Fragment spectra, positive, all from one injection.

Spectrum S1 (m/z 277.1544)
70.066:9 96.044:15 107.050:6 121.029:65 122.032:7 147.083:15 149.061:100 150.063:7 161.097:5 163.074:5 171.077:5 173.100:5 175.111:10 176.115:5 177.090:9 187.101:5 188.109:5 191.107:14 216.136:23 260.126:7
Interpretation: Peaks explained: 149.061 C9H9O2+, 121.029 C7H5O2+, 96.044 C5H6NO+. Likely formula C15H20N2O3 ([M+H]+, ion C15H21N2O3+). tR 249 s.

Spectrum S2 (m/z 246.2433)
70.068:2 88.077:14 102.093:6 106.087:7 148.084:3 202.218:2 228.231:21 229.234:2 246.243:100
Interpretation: The ion is C14H32NO2+. tR 274 s.

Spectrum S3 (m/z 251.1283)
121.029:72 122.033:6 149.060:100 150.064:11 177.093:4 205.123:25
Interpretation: Fragments: 205.123 C13H17O2+, 149.060 C9H9O2+, 121.029 C7H5O2+. Likely formula C14H18O4 ([M+H]+, ion C14H19O4+). Likely class: Organooxygen compounds. tR 289 s.

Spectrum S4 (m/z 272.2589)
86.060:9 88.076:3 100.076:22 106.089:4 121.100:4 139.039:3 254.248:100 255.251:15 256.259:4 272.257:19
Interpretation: Assigned ions: 254.248 C16H32NO+, 100.076 C5H10NO+, 86.060 C4H8NO+. Likely formula C16H33NO2 ([M+H]+, ion C16H34NO2+). tR 323 s.
Structure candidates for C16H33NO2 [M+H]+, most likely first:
  CCCCCCCCCCCCN1CCOC(O)C1 (in silico): 0.11
  not listed: 0.89

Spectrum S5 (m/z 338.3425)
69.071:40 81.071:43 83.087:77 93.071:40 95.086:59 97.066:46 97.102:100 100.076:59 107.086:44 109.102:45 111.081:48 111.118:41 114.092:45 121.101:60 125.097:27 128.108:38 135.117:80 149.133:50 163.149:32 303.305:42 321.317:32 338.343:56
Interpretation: Fragments: 135.117 C10H15+, 97.102 C7H13+. The ion is C22H44NO+. Likely class: Fatty Acyls. tR 546 s.

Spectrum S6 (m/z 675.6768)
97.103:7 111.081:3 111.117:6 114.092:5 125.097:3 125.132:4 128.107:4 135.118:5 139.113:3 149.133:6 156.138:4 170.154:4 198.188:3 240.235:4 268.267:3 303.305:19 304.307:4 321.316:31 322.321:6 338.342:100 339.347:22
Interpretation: The ion is C44H87N2O2+. Likely class: Fatty Acyls. tR 548 s.

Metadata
Source: Diceros bicornis
MS platform: maXis
Preparation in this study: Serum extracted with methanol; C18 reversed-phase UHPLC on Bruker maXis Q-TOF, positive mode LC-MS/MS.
Sample metadata: material: serum; treatment: undigested; extract: methanol
Project: SD Zoo - Rhino serum - 2020
Keywords: Rhino, serum metabolome
Repository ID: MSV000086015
